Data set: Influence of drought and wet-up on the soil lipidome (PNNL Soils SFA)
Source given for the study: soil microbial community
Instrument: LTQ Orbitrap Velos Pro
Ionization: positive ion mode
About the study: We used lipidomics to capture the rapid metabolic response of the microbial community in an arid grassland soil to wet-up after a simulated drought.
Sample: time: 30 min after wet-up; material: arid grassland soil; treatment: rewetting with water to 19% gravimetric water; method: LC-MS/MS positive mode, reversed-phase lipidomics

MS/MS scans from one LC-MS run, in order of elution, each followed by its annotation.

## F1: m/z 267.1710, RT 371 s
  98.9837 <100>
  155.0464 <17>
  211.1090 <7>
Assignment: Best structure, with high confidence: Tributyl phosphate, CCCCOP(=O)(OCCCC)OCCCC (C12H27O4P, [M+H]+). Class: Organic phosphoric acids and derivatives.
Peak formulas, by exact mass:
- 211.1090 C8H20O4P+ (*OP(=O)(OCCCC)OCCCC)
- 155.0464 C4H12O4P+
- 98.9837 H4O4P+
Chance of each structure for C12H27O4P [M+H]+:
- Tributyl phosphate, CCCCOP(=O)(OCCCC)OCCCC: 0.92
- something else: 0.08

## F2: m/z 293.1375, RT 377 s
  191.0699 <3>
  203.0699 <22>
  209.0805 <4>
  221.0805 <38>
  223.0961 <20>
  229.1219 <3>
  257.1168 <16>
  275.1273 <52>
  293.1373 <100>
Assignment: Ion formula C16H21O5+; adduct and structure open.
Peak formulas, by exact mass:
- 293.1373 precursor
- 275.1273 C16H19O4+ (loss of H2O)
- 257.1168 C16H17O3+ (loss of 2 H2O)
- 229.1219 C15H17O2+ (loss of CH2O2 + H2O)
- 223.0961 C12H15O4+ (loss of C4H6O)
- 221.0805 C12H13O4+ (loss of C4H8O)
- 209.0805 C11H13O4+ (loss of C5H8O)
- 203.0699 C12H11O3+ (loss of C4H10O2)
- 191.0699 C11H11O3+

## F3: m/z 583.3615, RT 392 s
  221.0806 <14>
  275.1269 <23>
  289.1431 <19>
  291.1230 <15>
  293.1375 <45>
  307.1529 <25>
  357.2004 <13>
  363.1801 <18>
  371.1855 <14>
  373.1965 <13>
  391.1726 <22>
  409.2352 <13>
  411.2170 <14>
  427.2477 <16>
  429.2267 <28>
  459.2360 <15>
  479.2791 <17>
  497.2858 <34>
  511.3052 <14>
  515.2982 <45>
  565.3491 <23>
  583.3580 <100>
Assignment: Ion formula C35H51O7+; adduct and structure open.
Peak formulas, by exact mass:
- 583.3580 precursor
- 565.3491 C35H49O6+ (loss of H2O)
- 515.2982 C30H43O7+ (loss of C5H8)
- 511.3052 C31H43O6+ (loss of C4H8O)
- 497.2858 C30H41O6+ (loss of C5H10O)
- 479.2791 C30H39O5+
- 459.2360 C26H35O7+
- 429.2267 C25H33O6+
- 427.2477 C26H35O5+
- 411.2170 C25H31O5+
- 409.2352 C26H33O4+
- 391.1726 C21H27O7+
- 371.1855 C22H27O5+
- 363.1801 C20H27O6+
- 307.1529 C17H23O5+
- 293.1375 C16H21O5+
- 291.1230 C16H19O5+
- 289.1431 C17H21O4+
- 275.1269 C16H19O4+
- 221.0806 C12H13O4+

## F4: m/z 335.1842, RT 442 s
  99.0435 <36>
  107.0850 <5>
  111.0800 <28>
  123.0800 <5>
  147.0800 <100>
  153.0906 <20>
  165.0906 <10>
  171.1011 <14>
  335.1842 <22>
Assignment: Best ion formula, uncertain: C19H27O5+.
Peak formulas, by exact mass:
- 335.1842 precursor
- 171.1011 C9H15O3+
- 165.0906 C10H13O2+
- 153.0906 C9H13O2+
- 147.0800 C10H11O+
- 123.0800 C8H11O+
- 111.0800 C7H11O+
- 107.0850 C8H11+
- 99.0435 C5H7O2+

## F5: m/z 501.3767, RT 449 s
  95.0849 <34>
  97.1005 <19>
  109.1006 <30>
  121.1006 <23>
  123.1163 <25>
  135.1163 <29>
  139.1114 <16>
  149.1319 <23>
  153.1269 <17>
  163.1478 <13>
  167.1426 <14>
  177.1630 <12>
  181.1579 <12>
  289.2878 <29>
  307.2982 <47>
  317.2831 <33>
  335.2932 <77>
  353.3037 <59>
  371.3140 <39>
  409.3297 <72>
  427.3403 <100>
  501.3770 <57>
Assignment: Best formula C28H52O7 as [M+H]+; not identified further.
Peak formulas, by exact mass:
- 501.3770 precursor
- 427.3403 C25H47O5+ (loss of C3H6O2)
- 409.3297 C25H45O4+ (loss of C3H8O3)
- 371.3140 C22H43O4+
- 353.3037 C22H41O3+
- 335.2932 C22H39O2+
- 307.2982 C21H39O+
- 289.2878 C21H37+
- 181.1579 C12H21O+
- 177.1630 C13H21+
- 167.1426 C11H19O+
- 163.1478 C12H19+
- 153.1269 C10H17O+
- 149.1319 C11H17+
- 139.1114 C9H15O+
- 135.1163 C10H15+
- 123.1163 C9H15+
- 121.1006 C9H13+
- 109.1006 C8H13+
- 97.1005 C7H13+
- 95.0849 C7H11+

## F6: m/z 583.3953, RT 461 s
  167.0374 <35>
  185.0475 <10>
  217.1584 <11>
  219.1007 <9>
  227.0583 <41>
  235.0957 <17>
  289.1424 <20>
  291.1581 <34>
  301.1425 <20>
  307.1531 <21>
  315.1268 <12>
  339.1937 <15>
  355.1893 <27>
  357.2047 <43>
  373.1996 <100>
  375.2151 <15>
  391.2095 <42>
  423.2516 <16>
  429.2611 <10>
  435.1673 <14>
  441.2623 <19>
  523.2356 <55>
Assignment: Not annotated.

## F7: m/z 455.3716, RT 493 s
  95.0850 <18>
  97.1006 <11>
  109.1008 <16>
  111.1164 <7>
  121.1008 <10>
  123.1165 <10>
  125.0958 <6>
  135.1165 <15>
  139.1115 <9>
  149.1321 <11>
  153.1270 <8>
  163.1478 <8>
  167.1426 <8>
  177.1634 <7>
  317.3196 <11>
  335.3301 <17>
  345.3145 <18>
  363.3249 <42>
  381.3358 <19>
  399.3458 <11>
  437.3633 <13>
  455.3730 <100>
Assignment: Best ion formula, uncertain: C27H51O5+.
Peak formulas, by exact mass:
- 455.3730 precursor
- 437.3633 C27H49O4+ (loss of H2O)
- 399.3458 C24H47O4+ (loss of C3H4O)
- 381.3358 C24H45O3+ (loss of C3H6O2)
- 363.3249 C24H43O2+ (loss of C3H8O3)
- 345.3145 C24H41O+
- 335.3301 C23H43O+
- 317.3196 C23H41+
- 177.1634 C13H21+
- 167.1426 C11H19O+
- 163.1478 C12H19+
- 153.1270 C10H17O+
- 149.1321 C11H17+
- 139.1115 C9H15O+
- 135.1165 C10H15+
- 125.0958 C8H13O+
- 123.1165 C9H15+
- 121.1008 C9H13+
- 111.1164 C8H15+
- 109.1008 C8H13+
- 97.1006 C7H13+
- 95.0850 C7H11+

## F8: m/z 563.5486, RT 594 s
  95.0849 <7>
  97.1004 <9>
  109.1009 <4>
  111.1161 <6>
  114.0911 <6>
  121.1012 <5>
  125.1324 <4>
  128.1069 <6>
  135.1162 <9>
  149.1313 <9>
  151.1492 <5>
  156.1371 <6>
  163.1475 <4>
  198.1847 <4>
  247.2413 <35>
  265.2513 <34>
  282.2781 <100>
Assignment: Ion formula C36H71N2O2+; adduct and structure open. Class: Fatty Acyls.
Peak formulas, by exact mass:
- 282.2781 C18H36NO+
- 265.2513 C18H33O+
- 247.2413 C18H31+
- 198.1847 C12H24NO+
- 163.1475 C12H19+
- 156.1371 C9H18NO+
- 149.1313 C11H17+
- 135.1162 C10H15+
- 128.1069 C7H14NO+
- 125.1324 C9H17+
- 121.1012 C9H13+
- 114.0911 C6H12NO+
- 111.1161 C8H15+
- 109.1009 C8H13+
- 97.1004 C7H13+
- 95.0849 C7H11+

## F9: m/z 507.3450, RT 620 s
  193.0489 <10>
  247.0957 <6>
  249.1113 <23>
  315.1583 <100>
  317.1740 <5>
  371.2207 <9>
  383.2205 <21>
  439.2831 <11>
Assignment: Precursor ion composition C33H47O4+; no structure assigned.
Peak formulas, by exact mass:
- 439.2831 C28H39O4+ (loss of C5H8)
- 383.2205 C24H31O4+
- 371.2207 C23H31O4+
- 317.1740 C19H25O4+
- 315.1583 C19H23O4+
- 249.1113 C14H17O4+
- 247.0957 C14H15O4+
- 193.0489 C10H9O4+

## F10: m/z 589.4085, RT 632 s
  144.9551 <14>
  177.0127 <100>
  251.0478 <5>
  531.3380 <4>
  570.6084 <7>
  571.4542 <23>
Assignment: No confident match or formula.

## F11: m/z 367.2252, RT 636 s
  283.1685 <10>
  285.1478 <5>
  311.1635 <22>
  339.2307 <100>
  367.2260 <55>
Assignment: Ion formula C24H31O3+; adduct and structure open.
Peak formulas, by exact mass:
- 367.2260 precursor
- 339.2307 C23H31O2+ (loss of CO)
- 311.1635 C20H23O3+ (loss of C4H8)
- 285.1478 C18H21O3+ (loss of C6H10)
- 283.1685 C19H23O2+ (loss of C5H8O)

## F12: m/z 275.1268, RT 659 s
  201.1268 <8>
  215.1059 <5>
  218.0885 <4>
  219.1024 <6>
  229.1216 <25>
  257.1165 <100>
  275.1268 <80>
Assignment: Ion formula C16H19O4+; adduct and structure open.
Peak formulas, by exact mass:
- 275.1268 precursor
- 257.1165 C16H17O3+ (loss of H2O)
- 229.1216 C15H17O2+ (loss of CH2O2)
- 215.1059 C14H15O2+ (loss of C2H4O2)
- 201.1268 C14H17O+ (loss of C2H2O3)

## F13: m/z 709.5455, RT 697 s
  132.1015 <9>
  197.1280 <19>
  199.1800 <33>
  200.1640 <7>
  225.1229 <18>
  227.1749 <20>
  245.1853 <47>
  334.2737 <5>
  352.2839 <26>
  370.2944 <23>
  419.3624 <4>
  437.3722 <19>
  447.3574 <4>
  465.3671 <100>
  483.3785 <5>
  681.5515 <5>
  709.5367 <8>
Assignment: Ion C39H73N4O7+, likely [M+H]+ of C39H72N4O7; structure open.
Peak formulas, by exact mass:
- 709.5367 precursor
- 681.5515 C38H73N4O6+ (loss of CO)
- 483.3785 C27H51N2O5+
- 465.3671 C27H49N2O4+
- 447.3574 C27H47N2O3+
- 437.3722 C26H49N2O3+
- 419.3624 C26H47N2O2+
- 370.2944 C21H40NO4+
- 352.2839 C21H38NO3+
- 334.2737 C21H36NO2+
- 245.1853 C12H25N2O3+
- 227.1749 C12H23N2O2+
- 225.1229 C11H17N2O3+
- 200.1640 C11H22NO2+
- 199.1800 C11H23N2O+
- 197.1280 C10H17N2O2+
- 132.1015 C6H14NO2+

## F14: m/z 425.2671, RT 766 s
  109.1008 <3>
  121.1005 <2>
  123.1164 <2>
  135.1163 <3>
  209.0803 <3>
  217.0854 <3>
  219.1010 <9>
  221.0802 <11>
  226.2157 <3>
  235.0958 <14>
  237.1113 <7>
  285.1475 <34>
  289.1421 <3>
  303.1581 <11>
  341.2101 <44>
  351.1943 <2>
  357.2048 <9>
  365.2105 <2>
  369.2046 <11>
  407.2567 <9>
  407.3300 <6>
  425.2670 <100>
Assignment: Best ion formula, uncertain: C27H37O4+.
Peak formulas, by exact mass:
- 425.2670 precursor
- 407.2567 C27H35O3+ (loss of H2O)
- 369.2046 C23H29O4+ (loss of C4H8)
- 365.2105 C24H29O3+ (loss of C3H8O)
- 357.2048 C22H29O4+ (loss of C5H8)
- 351.1943 C23H27O3+ (loss of C4H10O)
- 341.2101 C22H29O3+ (loss of C5H8O)
- 303.1581 C18H23O4+
- 289.1421 C17H21O4+
- 285.1475 C18H21O3+
- 237.1113 C13H17O4+
- 235.0958 C13H15O4+
- 221.0802 C12H13O4+
- 219.1010 C13H15O3+
- 217.0854 C13H13O3+
- 209.0803 C11H13O4+
- 135.1163 C10H15+
- 123.1164 C9H15+
- 121.1005 C9H13+
- 109.1008 C8H13+

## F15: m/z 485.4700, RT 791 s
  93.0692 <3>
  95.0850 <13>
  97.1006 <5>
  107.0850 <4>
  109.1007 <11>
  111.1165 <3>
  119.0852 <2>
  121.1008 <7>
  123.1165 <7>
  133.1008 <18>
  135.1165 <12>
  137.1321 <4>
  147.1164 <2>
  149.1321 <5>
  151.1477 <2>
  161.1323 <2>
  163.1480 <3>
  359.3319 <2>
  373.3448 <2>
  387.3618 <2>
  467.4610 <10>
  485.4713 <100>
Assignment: Best ion formula, uncertain: C34H61O+.
Peak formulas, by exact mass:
- 485.4713 precursor
- 467.4610 C34H59+ (loss of H2O)
- 387.3618 C27H47O+ (loss of C7H14)
- 373.3448 C26H45O+
- 163.1480 C12H19+
- 161.1323 C12H17+
- 151.1477 C11H19+
- 149.1321 C11H17+
- 147.1164 C11H15+
- 137.1321 C10H17+
- 135.1165 C10H15+
- 133.1008 C10H13+
- 123.1165 C9H15+
- 121.1008 C9H13+
- 119.0852 C9H11+
- 111.1165 C8H15+
- 109.1007 C8H13+
- 107.0850 C8H11+
- 97.1006 C7H13+
- 95.0850 C7H11+
- 93.0692 C7H9+

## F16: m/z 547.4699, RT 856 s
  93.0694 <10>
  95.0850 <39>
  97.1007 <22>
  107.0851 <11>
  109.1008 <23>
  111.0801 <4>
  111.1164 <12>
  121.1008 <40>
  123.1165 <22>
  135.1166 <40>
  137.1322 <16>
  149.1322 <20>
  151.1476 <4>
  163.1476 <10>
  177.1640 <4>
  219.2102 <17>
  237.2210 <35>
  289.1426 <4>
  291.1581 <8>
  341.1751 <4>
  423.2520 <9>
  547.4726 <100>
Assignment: Ion C35H63O4+, likely [M+H-H2O]+ of C35H64O5; structure open.
Peak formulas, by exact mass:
- 547.4726 precursor
- 237.2210 C16H29O+
- 219.2102 C16H27+
- 177.1640 C13H21+
- 163.1476 C12H19+
- 151.1476 C11H19+
- 149.1322 C11H17+
- 137.1322 C10H17+
- 135.1166 C10H15+
- 123.1165 C9H15+
- 121.1008 C9H13+
- 111.1164 C8H15+
- 111.0801 C7H11O+
- 109.1008 C8H13+
- 107.0851 C8H11+
- 97.1007 C7H13+
- 95.0850 C7H11+
- 93.0694 C7H9+

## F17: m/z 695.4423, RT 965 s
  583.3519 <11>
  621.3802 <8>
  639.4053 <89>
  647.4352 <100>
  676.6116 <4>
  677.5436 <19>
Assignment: No confident match or formula.

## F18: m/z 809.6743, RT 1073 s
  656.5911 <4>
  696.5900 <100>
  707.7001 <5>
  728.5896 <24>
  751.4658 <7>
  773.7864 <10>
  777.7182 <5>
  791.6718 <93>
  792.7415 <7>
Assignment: Unknown.

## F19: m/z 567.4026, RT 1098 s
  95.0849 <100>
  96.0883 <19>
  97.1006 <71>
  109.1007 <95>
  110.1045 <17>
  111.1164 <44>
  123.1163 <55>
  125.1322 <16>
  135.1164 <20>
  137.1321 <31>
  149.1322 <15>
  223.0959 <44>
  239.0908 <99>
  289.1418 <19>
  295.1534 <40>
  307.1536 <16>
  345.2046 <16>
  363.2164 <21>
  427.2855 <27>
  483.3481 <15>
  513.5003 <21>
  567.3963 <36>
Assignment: Ion C36H55O5+, likely [M+H]+ of C36H54O5; structure open.
Peak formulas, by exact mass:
- 567.3963 precursor
- 363.2164 C21H31O5+
- 345.2046 C21H29O4+
- 307.1536 C17H23O5+
- 295.1534 C16H23O5+
- 289.1418 C17H21O4+
- 239.0908 C12H15O5+
- 223.0959 C12H15O4+
- 149.1322 C11H17+
- 137.1321 C10H17+
- 135.1164 C10H15+
- 125.1322 C9H17+
- 123.1163 C9H15+
- 111.1164 C8H15+
- 109.1007 C8H13+
- 97.1006 C7H13+
- 95.0849 C7H11+

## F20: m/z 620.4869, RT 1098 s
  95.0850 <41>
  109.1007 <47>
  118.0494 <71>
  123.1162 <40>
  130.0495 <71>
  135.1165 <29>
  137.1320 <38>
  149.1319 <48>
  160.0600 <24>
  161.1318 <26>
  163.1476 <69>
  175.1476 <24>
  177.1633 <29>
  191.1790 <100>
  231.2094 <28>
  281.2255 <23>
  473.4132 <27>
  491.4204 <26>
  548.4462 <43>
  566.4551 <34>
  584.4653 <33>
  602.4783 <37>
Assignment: Ion C37H66NO6+, likely [M+H]+ of C37H65NO6; structure open.
Peak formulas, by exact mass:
- 602.4783 C37H64NO5+ (loss of H2O)
- 584.4653 C37H62NO4+ (loss of 2 H2O)
- 566.4551 C37H60NO3+ (loss of 3 H2O)
- 548.4462 C37H58NO2+ (loss of H8O4)
- 473.4132 C35H53+
- 281.2255 C21H29+
- 231.2094 C17H27+
- 191.1790 C14H23+
- 177.1633 C13H21+
- 175.1476 C13H19+
- 163.1476 C12H19+
- 161.1318 C12H17+
- 160.0600 C6H10NO4+
- 149.1319 C11H17+
- 137.1320 C10H17+
- 135.1165 C10H15+
- 130.0495 C5H8NO3+
- 123.1162 C9H15+
- 118.0494 C4H8NO3+
- 109.1007 C8H13+
- 95.0850 C7H11+
